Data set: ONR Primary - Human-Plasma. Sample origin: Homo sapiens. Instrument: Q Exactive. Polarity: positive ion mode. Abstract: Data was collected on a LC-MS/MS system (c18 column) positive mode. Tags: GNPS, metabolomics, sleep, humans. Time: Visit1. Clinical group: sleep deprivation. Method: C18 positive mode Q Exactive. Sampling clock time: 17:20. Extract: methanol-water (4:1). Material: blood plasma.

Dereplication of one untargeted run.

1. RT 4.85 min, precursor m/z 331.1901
191.107[212] = C12H15O2+
197.097[51] = C14H13O+
215.106[189] = C14H15O2+
225.128[71] = C16H17O+
229.122[62] = C15H17O2+
243.138[150] = C16H19O2+
267.173[414] = C19H23O+
268.178[52]
285.185[999] = C19H25O2+
286.187[45]
289.145[69]
303.192[58]
313.181[47] = C20H25O3+
331.190[619] = precursor
C20H26O4, seen as [M+H]+. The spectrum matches carnosol, CC(C)c1cc2c(c(O)c1O)C13CCCC(C)(C)C1CC2OC3=O (MSI level 2). A positional isomer or stereoisomer could give the same spectrum.

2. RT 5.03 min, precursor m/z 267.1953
71.049[64] = C4H7O+
81.070[105] = C6H9+
91.054[125] = C7H7+
95.085[110] = C7H11+
107.086[60] = C8H11+
109.023[55]
119.086[62] = C9H11+
227.199[72]
239.201[70] = C15H27O2+
267.195[999] = precursor
Composition C16H27O3+; not identified further.
Candidates for C16H26O3 [M+H]+, with the chance of each: 39% CC1CCC2C(C)COC3CC4(C)CCC1C32OO4; 6% CC1CCC2C(C)COC3OC4(C)CCC1C32CO4; 5% CC(CO)C1CCC(C)C2CCC3(C)C=CC12OO3; 4% CC1CCC2OC3(C)CCC4C(C)CCC1C24OO3; 46% something else

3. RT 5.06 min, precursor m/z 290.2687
56.050[57] = C3H6N+
57.070[40] = C4H9+
58.066[60] = C3H8N+
71.086[20] = C5H11+
74.060[81] = C3H8NO+
86.060[21] = C4H8NO+
88.076[107] = C4H10NO+
118.086[34] = C5H12NO2+
122.081[91] = C4H12NO3+
242.248[437] = C15H32NO+
243.251[27]
272.258[24] = C16H34NO2+
290.268[999] = precursor
Composition C16H36NO3+; not identified further.

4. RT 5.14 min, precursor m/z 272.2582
100.075[174] = C5H10NO+
192.910[42]
254.248[999] = C16H32NO+
255.252[43]
272.259[443] = precursor
Ion C16H34NO2+, likely [M+H]+ of C16H33NO2; structure open.
Candidates for C16H33NO2 [M+H]+, with the chance of each: 11% CCCCCCCCCCCCN1CCOC(O)C1 (in silico); 89% something else

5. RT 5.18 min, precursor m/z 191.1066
103.054[31] = C8H7+
118.041[54]
131.049[176] = C9H7O+
149.060[559] = C9H9O2+
191.107[999] = precursor
Composition C12H15O2+; not identified further.

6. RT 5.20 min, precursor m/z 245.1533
69.070[137] = C5H9+
83.085[70] = C6H11+
109.101[86] = C8H13+
123.044[125] = C7H7O2+
149.060[999] = C9H9O2+
161.059[131] = C10H9O2+
163.075[855] = C10H11O2+
175.075[929] = C11H11O2+
189.091[109] = C12H13O2+
203.107[82] = C13H15O2+
245.153[799] = precursor
Composition C16H21O2+; not identified further.

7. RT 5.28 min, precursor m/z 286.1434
112.076[47] = C6H10NO+ from *C(=O)N1CCCCC1
135.044[212] = C8H7O2+
201.054[999] = C12H9O3+ from *C(=O)C=CC=Cc1ccc2c(c1)OCO2
240.910[51]
286.143[658] = precursor
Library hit: Piperine; C17H19NO3; [M+H]+; O=C(C=CC=Cc1ccc2c(c1)OCO2)N1CCCCC1.

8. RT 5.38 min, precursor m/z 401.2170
55.055[319] = C4H7+
83.049[119] = C5H7O+
101.060[483] = C5H9O2+
111.044[834] = C6H7O2+
129.054[940] = C6H9O3+
147.065[606] = C6H11O4+
183.101[279] = C10H15O3+
201.112[999] = C10H17O4+
202.115[42]
255.160[58]
Composition C20H33O8+; not identified further.

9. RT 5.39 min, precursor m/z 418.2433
55.055[144] = C4H7+
74.061[41]
101.060[183] = C5H9O2+
111.044[467] = C6H7O2+
129.055[615] = C6H9O3+
147.065[338] = C6H11O4+
163.991[46]
183.102[274] = C10H15O3+
201.112[999] = C10H17O4+
202.117[41]
255.159[43] = C14H23O4+
339.884[41]
401.217[88] = C20H33O8+
Composition C20H36NO8+; not identified further.

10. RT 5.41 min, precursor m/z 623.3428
81.070[41] = C6H9+
131.085[42] = C10H11+
141.018[53] = C6H5O4+
145.101[73] = C11H13+
147.117[125] = C11H15+
159.116[114] = C12H15+
161.132[120] = C12H17+
173.132[100] = C13H17+
255.210[999] = C19H27+
256.214[86]
273.221[246] = C19H29O+
449.253[68] = C25H37O7+
Ion C33H51O11+, likely [M+H]+ of C33H50O11; structure open. Class: Steroids and steroid derivatives.
Candidates for C33H50O11 [M+H]+, with the chance of each: 14% CC1C2C(CC3C4CCC5CC(OC6OC(C(=O)O)C(O)C(O)C6O)CCC5(C)C4CCC32C)OC12CCC(C(=O)O)CO2 (in silico); 86% something else

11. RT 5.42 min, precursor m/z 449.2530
95.020[44]
131.145[44]
141.018[61] = C6H5O4+
147.117[179] = C11H15+
159.117[109] = C12H15+
161.132[67] = C12H17+
173.132[102] = C13H17+
255.211[999] = C19H27+
256.214[182]
273.222[205] = C19H29O+
274.224[109]
Composition C25H37O7+; not identified further. Class: Steroids and steroid derivatives.
Candidates for C25H38O8 [M+H-H2O]+, with the chance of each: 30% Androsterone glucuronide, CC12CCC3C(CCC4CC(OC5OC(C(=O)O)C(O)C(O)C5O)CCC43C)C1CCC2=O; 12% 5alpha-dihydrotestosterone 17-O-(beta-glucuronate), CC12CCC(=O)CC1CCC1C2CCC2(C)C(OC3OC(C(=O)O)C(O)C(O)C3O)CCC12; 58% something else

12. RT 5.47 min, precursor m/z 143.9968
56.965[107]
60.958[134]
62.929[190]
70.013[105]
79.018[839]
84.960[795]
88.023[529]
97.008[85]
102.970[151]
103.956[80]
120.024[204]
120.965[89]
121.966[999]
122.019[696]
No annotation.

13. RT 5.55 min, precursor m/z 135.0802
91.054[117] = C7H7+
105.070[126] = C8H9+
107.085[999] = C8H11+
109.065[52] = C7H9O+
135.080[96] = precursor
Composition C9H11O+; not identified further.

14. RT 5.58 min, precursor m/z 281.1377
55.055[49] = C4H7+
57.034[164] = C3H5O+
61.029[147] = C2H5O2+
69.034[430] = C4H5O+
81.070[84] = C6H9+
83.049[127] = C5H7O+
85.028[148] = C4H5O2+
91.039[128] = C3H7O3+
95.085[110] = C7H11+
107.085[584] = C8H11+
111.044[113] = C6H7O2+
119.085[95] = C9H11+
129.055[102] = C6H9O3+
135.080[999] = C9H11O+
Composition C15H21O5+; not identified further.
Candidates for C15H22O6 [M+H-H2O]+, with the chance of each: 27% Cc1ccc(C2OC(CO)C(O)C(C(O)CO)O2)cc1C; 9% Cc1ccc(C2OCC(O)C(C(O)C(O)CO)O2)cc1C; 7% Cc1ccc(C2OCC(O)C(C(O)C(O)CO)O2)c(C)c1; 57% something else

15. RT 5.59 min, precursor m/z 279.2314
67.055[533] = C5H7+
79.054[117] = C6H7+
80.948[251]
81.070[794] = C6H9+
83.086[220] = C6H11+
95.085[933] = C7H11+
107.085[200] = C8H11+
109.101[383] = C8H13+
121.101[356] = C9H13+
123.117[231] = C9H15+
135.116[234] = C10H15+
147.116[120] = C11H15+
261.221[241] = C18H29O+
279.231[999] = precursor
Composition C18H31O2+; not identified further. Class: Fatty Acyls.

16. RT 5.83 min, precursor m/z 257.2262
81.070[93] = C6H9+
93.070[176] = C7H9+
95.085[217] = C7H11+
107.085[46] = C8H11+
109.101[92] = C8H13+
121.101[76] = C9H13+
135.116[195] = C10H15+
140.069[183]
147.117[203] = C11H15+
149.132[86] = C11H17+
161.132[308] = C12H17+
163.148[77] = C12H19+
175.148[174] = C13H19+
257.226[999] = precursor
Composition C19H29+; not identified further.
Candidates, with the chance of each: 16% Androstane-3,17-diol, CC12CCC3C(CCC4CC(O)CCC43C)C1CCC2O as [M+H-2H2O]+; 9% CC12CCCC1C1CC=C3CC(O)CCC3(C)C1CC2 as [M+H-H2O]+; 9% CC12CCCC=C1CCC1C2CCC2(C)C(O)CCC12 as [M+H-H2O]+; 66% something else

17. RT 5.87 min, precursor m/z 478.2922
67.038[64]
67.054[153] = C5H7+
81.070[118] = C6H9+
93.070[86] = C7H9+
150.120[66]
162.019[407]
254.301[79]
273.214[74]
277.991[68]
335.694[76]
337.273[999] = C21H37O3+
361.206[74]
442.382[78]
[M+H]+ of LPE 18:2, C23H44NO7P (rule-based lipid annotation).

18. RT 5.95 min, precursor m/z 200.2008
57.070[68] = C4H9+
71.086[24] = C5H11+
74.060[23] = C3H8NO+
74.097[105] = C4H12N+
88.076[199] = C4H10NO+
100.076[23] = C5H10NO+
102.091[74] = C5H12NO+
116.107[18] = C6H14NO+
117.960[112]
131.973[17]
135.970[31]
158.154[18] = C9H20NO+
177.009[16]
200.201[999] = precursor
Ion C12H26NO+, likely [M+H]+ of C12H25NO; structure open.
Candidates for C12H25NO [M+H]+, with the chance of each: 9% N,N-diethyloctanamide, CCCCCCCC(=O)N(CC)CC; 7% Dodecanamide, CCCCCCCCCCCC(N)=O; 84% something else

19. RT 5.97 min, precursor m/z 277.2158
67.055[212] = C5H7+
81.070[300] = C6H9+
93.070[355] = C7H9+
95.049[133] = C6H7O+
95.086[281] = C7H11+
107.085[256] = C8H11+
109.101[119] = C8H13+
121.101[230] = C9H13+
133.101[134] = C10H13+
135.117[126] = C10H15+
147.117[132] = C11H15+
151.111[130] = C10H15O+
249.221[315] = C17H29O+
277.216[999] = precursor
Composition C18H29O2+; not identified further.

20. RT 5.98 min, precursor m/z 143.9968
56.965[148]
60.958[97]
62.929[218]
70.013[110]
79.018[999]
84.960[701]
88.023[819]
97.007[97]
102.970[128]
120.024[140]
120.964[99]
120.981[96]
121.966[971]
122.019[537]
Unassigned.

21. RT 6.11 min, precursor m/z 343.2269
67.055[466]
81.070[690] = C6H9+
95.085[999] = C7H11+
107.085[143] = C8H11+
109.101[551] = C8H13+
121.101[151] = C9H13+
123.117[291] = C9H15+
133.065[79] = C9H9O+
135.117[177] = C10H15+
147.080[160] = C10H11O+
151.039[892] = C8H7O3+
191.070[198] = C11H11O3+
325.215[328] = C22H29O2+
343.226[345] = precursor
C22H30O3, [M+H]+: 2-Hydroxy-6-[(8Z,11Z)-8,11,14-pentadecatrien-1-yl]benzoic acid or an isomer (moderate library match). C=CCC=CCC=CCCCCCCCc1cccc(O)c1C(=O)O Chain isomers are possible.

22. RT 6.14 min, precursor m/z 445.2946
99.044[81] = C5H7O2+
107.085[85] = C8H11+
109.101[83] = C8H13+
121.101[186] = C9H13+
133.101[102] = C10H13+
147.117[146] = C11H15+
157.101[222] = C12H13+
159.116[127] = C12H15+
171.117[82] = C13H15+
175.112[84] = C12H15O+
253.195[612] = C19H25+
254.198[47]
271.205[999] = C19H27O+
272.209[85]
Composition C27H41O5+; not identified further.

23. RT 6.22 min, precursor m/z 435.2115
115.075[334] = C6H11O2+
146.982[399] = C2H5NaO4P+
186.782[52]
203.045[82] = C6H13NaO4P+
225.743[56]
321.143[999] = C12H27NaO6P+
Ion C18H37NaO8P+, likely [M+Na]+ of C18H37O8P; structure open.
Candidates for C18H37O8P [M+Na]+, with the chance of each: 11% bis(2-butoxyethyl) 2-(4-oxobutoxy)ethyl phosphate, CCCCOCCOP(=O)(OCCOCCCC)OCCOCCCC=O; 8% CCCCOCCOP(=O)(OCCOCCCC)OCCOC(=O)CCC (in silico); 3% CCCCOCCOP(=O)(OCCOCCCC)OCCOC(=O)C(C)C (in silico); 78% something else

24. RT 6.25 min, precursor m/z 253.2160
67.055[350] = C5H7+
69.070[356] = C5H9+
71.049[145] = C4H7O+
81.070[711] = C6H9+
83.086[454] = C6H11+
93.070[101] = C7H9+
95.085[999] = C7H11+
97.101[154] = C7H13+
109.101[432] = C8H13+
121.101[384] = C9H13+
123.117[124] = C9H15+
135.116[537] = C10H15+
217.195[119] = C16H25+
253.216[578] = precursor
Composition C16H29O2+; not identified further.

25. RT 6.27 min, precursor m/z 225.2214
55.055[66] = C4H7+
57.070[111] = C4H9+
67.055[95] = C5H7+
69.070[509] = C5H9+
81.070[598] = C6H9+
83.086[345] = C6H11+
84.960[68]
91.054[69]
95.085[999] = C7H11+
97.101[290] = C7H13+
109.101[542] = C8H13+
123.117[222] = C9H15+
162.008[66]
207.211[95] = C15H27+
Composition C15H29O+; not identified further.

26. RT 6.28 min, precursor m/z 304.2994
58.066[124] = C3H8N+
91.054[336] = C7H7+
131.883[69]
174.969[62]
212.237[93] = C14H30N+
285.358[96]
304.299[999] = precursor
Benzododecinium, CCCCCCCCCCCC[N+](C)(C)Cc1ccccc1 or a close isomer (C21H38N, [M]+).
Candidates for C21H38N [M]+, with the chance of each: 94% Benzododecinium, CCCCCCCCCCCC[N+](C)(C)Cc1ccccc1; 6% something else

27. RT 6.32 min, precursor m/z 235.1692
57.070[235] = C4H9+
67.055[24] = C5H7+
81.070[80] = C6H9+
95.085[92] = C7H11+
105.070[23] = C8H9+
107.086[30] = C8H11+
109.101[25] = C8H13+
121.101[30] = C9H13+
123.044[21] = C7H7O2+
133.101[23] = C10H13+
135.116[24] = C10H15+
179.106[253] = C11H15O2+
217.195[74]
235.169[999] = precursor
Ion C15H23O2+, likely [M+H]+ of C15H22O2; structure open.
Candidates for C15H22O2 [M+H]+, with the chance of each: 22% 3,5-Ditert-butyl-4-hydroxybenzaldehyde, CC(C)(C)c1cc(C=O)cc(C(C)(C)C)c1O; 13% 3,5-Di-tert-butylsalicylaldehyde, CC(C)(C)c1cc(C=O)c(O)c(C(C)(C)C)c1; 4% 3,5-Di-tert-butylbenzoic acid, CC(C)(C)c1cc(C(=O)O)cc(C(C)(C)C)c1; 61% something else

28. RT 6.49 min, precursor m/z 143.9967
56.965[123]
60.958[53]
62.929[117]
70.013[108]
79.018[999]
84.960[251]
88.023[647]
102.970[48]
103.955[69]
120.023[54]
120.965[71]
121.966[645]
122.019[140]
No annotation.

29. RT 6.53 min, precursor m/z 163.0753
72.937[53]
100.024[108]
105.033[999] = C7H5O+
113.963[153]
118.035[52]
131.974[94]
163.075[192] = precursor
Composition C10H11O2+; not identified further.
Candidates, with the chance of each: 30% Benzoylacetone, CC(=O)CC(=O)c1ccccc1 as [M+H]+; 6% Allyl benzoate, C=CCOC(=O)c1ccccc1 as [M+H]+; 5% 2-hydroxypropyl benzoate, CC(O)COC(=O)c1ccccc1 as [M+H-H2O]+; 3% 3-hydroxypropyl benzoate, O=C(OCCCO)c1ccccc1 as [M+H-H2O]+; 56% something else

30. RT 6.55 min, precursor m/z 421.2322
141.088[23] = C6H14NaO2+
146.982[493] = C2H5NaO4P+
203.044[60] = C6H13NaO4P+
221.055[140] = C6H15NaO5P+
321.143[377] = C12H27NaO6P+
421.232[999] = precursor
Ion C18H39NaO7P+, likely [M+Na]+ of C18H39O7P; structure open.
Candidates for C18H39O7P [M+Na]+, with the chance of each: 17% Tri(butoxyethyl)phosphate, CCCCOCCOP(=O)(OCCOCCCC)OCCOCCCC; 83% something else

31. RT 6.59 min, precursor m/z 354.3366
55.055[271] = C4H7+
57.070[467] = C4H9+
67.055[241] = C5H7+
69.070[803] = C5H9+
71.086[389] = C5H11+
81.070[559] = C6H9+
83.086[798] = C6H11+
85.101[256] = C6H13+
95.085[605] = C7H11+
97.101[999] = C7H13+
109.101[344] = C8H13+
111.117[520] = C8H15+
123.117[232] = C9H15+
319.299[265] = C22H39O+
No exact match. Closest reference: FA 22:1 amide ([M+H]+ 338.3417), shifted by +15.9949 (+O). 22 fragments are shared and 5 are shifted. Formula C22H43NO2, [M+H]+. Most simply an extra oxygen (hydroxylated or oxidized form), position undetermined. The link is tentative.

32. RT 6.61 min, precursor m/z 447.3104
77.008[53]
78.882[41]
118.996[42]
145.101[48] = C11H13+
159.118[70] = C12H15+
161.133[102] = C12H17+
173.132[66] = C13H17+
186.159[50]
255.211[912] = C19H27+
273.221[999] = C19H29O+
320.341[56]
447.313[81] = precursor
Ion C27H43O5+, likely [M+H]+ of C27H42O5; structure open.
Candidates for C27H42O5 [M+H]+, with the chance of each: 30% CC1COC2(OC3CC4C5CCC6CC(O)CCC6(C)C5CCC4(C)C3C2C)C(O)C1=O; 4% CC1C2C(CC3C4CCC5CC(O)CCC5(C)C4CCC32C)OC12CCC(C(=O)O)CO2 (in silico); 66% something else

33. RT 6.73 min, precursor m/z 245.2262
57.070[78] = C4H9+
67.055[87] = C5H7+
81.070[141] = C6H9+
95.085[86] = C7H11+
105.070[116] = C8H9+
107.086[112] = C8H11+
119.086[250] = C9H11+
121.101[103] = C9H13+
133.101[297] = C10H13+
147.117[290] = C11H15+
161.132[140] = C12H17+
163.148[114] = C12H19+
175.148[241] = C13H19+
245.226[999] = precursor
Composition C18H29+; not identified further.
